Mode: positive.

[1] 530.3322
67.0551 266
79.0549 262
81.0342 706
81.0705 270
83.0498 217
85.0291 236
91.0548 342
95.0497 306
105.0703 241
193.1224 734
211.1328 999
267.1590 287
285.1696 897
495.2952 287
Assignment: C27H48NO9+; most likely C27H44O9 as [M+NH4]+. No structure assigned. (p = 0.97). Collision energy 27.5.
Fragment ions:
495.2952 = C27H43O8+
285.1696 = C15H25O5+
267.1590 = C15H23O4+
211.1328 = C12H19O3+
193.1224 = C12H17O2+
105.0703 = C8H9+
95.0497 = C6H7O+
91.0548 = C7H7+
85.0291 = C4H5O2+
83.0498 = C5H7O+
81.0705 = C6H9+
81.0342 = C5H5O+
79.0549 = C6H7+
67.0551 = C5H7+

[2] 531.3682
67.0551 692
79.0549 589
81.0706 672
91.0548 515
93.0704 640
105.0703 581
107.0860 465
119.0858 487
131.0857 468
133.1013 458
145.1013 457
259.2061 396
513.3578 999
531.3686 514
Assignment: The ion is C32H51O6+. (p = 0.96). Collision energy 27.5.
Fragment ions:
531.3686 = precursor
513.3578 = C32H49O5+
259.2061 = C18H27O+
145.1013 = C11H13+
133.1013 = C10H13+
131.0857 = C10H11+
119.0858 = C9H11+
107.0860 = C8H11+
105.0703 = C8H9+
93.0704 = C7H9+
91.0548 = C7H7+
81.0706 = C6H9+
79.0549 = C6H7+
67.0551 = C5H7+

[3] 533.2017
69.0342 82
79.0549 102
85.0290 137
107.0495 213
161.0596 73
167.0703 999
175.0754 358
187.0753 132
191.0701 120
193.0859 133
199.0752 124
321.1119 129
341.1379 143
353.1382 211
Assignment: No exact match. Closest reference: Dehydrodiconiferyl alcohol 4-O-beta-D-glucopyranoside, COc1cc(C2Oc3c(OC)cc(C=CCO)cc3C2CO)ccc1OC1OC(CO)C(O)C(O)C1O ([M+H-H2O]+ 503.1912), shifted by +30.0106 (+CH2O). 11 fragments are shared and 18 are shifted. That gives C27H33O11+. The formula is firmer than the structure. Collision energy 27.5.
Fragment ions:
353.1382 = C21H21O5+
341.1379 = C20H21O5+
321.1119 = C20H17O4+
199.0752 = C13H11O2+
191.0701 = C11H11O3+
187.0753 = C12H11O2+
175.0754 = C11H11O2+
167.0703 = C9H11O3+
161.0596 = C10H9O2+
85.0290 = C4H5O2+

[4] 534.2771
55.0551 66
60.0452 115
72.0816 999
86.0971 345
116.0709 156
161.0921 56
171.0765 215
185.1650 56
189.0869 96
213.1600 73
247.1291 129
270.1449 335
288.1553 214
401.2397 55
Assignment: C22H40N5O10+; most likely C22H39N5O10 as [M+H]+. No structure assigned. Likely class: Carboxylic acids and derivatives. (p = 1.00). Collision energy 27.5.
Candidates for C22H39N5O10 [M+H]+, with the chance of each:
CC(C)CC(NC(=O)C(NC(=O)C(NC(=O)C(N)CO)C(C)O)C(C)C)C(=O)NC(CC(=O)O)C(=O)O (in silico), p=11%
other, p=89%
Fragment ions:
288.1553 = C12H22N3O5+
270.1449 = C12H20N3O4+
247.1291 = C10H19N2O5+
213.1600 = C11H21N2O2+
189.0869 = C7H13N2O4+
185.1650 = C10H21N2O+
171.0765 = C7H11N2O3+
161.0921 = C6H13N2O3+
116.0709 = C5H10NO2+
86.0971 = C5H12N+
72.0816 = C4H10N+
60.0452 = C2H6NO+
55.0551 = C4H7+

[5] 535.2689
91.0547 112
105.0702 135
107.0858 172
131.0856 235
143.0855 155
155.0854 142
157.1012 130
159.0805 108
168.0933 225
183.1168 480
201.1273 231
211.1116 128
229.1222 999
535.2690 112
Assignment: The ion is C32H39O7+. Likely class: Prenol lipids. (p = 0.93). Collision energy 27.5.
Fragment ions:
535.2690 = precursor
229.1222 = C15H17O2+
211.1116 = C15H15O+
201.1273 = C14H17O+
183.1168 = C14H15+
168.0933 = C13H12+•
159.0805 = C11H11O+
157.1012 = C12H13+
155.0854 = C12H11+
143.0855 = C11H11+
131.0856 = C10H11+
107.0858 = C8H11+
105.0702 = C8H9+
91.0547 = C7H7+

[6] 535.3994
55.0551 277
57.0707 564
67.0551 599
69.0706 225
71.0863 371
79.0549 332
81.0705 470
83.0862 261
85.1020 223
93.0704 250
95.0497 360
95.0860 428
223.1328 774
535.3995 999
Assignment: The ion is C32H55O6+. (p = 0.92). Collision energy 27.5.
Fragment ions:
535.3995 = precursor
223.1328 = C13H19O3+
95.0860 = C7H11+
95.0497 = C6H7O+
93.0704 = C7H9+
85.1020 = C6H13+
83.0862 = C6H11+
81.0705 = C6H9+
79.0549 = C6H7+
71.0863 = C5H11+
69.0706 = C5H9+
67.0551 = C5H7+
57.0707 = C4H9+
55.0551 = C4H7+

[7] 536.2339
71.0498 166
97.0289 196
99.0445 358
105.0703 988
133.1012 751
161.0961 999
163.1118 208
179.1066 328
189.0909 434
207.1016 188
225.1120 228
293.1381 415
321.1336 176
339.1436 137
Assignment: Best ion formula, uncertain: C23H38NO13+. (p = 0.68). Collision energy 27.5.
Fragment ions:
339.1436 = C17H23O7+
293.1381 = C16H21O5+
225.1120 = C12H17O4+
207.1016 = C12H15O3+
189.0909 = C12H13O2+
179.1066 = C11H15O2+
163.1118 = C11H15O+
161.0961 = C11H13O+
133.1012 = C10H13+
105.0703 = C8H9+
99.0445 = C5H7O2+
97.0289 = C5H5O2+
71.0498 = C4H7O+

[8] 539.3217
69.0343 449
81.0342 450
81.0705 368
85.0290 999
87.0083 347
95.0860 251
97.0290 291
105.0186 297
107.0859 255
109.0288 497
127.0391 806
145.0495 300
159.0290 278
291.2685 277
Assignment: The ion is C29H47O9+. (p = 0.96). Collision energy 27.5.
Fragment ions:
291.2685 = C20H35O+
159.0290 = C6H7O5+
145.0495 = C6H9O4+
127.0391 = C6H7O3+
109.0288 = C6H5O2+
107.0859 = C8H11+
105.0186 = C3H5O4+
97.0290 = C5H5O2+
95.0860 = C7H11+
87.0083 = C3H3O3+
85.0290 = C4H5O2+
81.0705 = C6H9+
81.0342 = C5H5O+
69.0343 = C4H5O+

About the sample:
Species named by the depositors: Liriodendron chinense
Acquired on: Q Exactive
Title: Reference metabolome of Liriodendron chinense, several tissues, redundant spectra removed
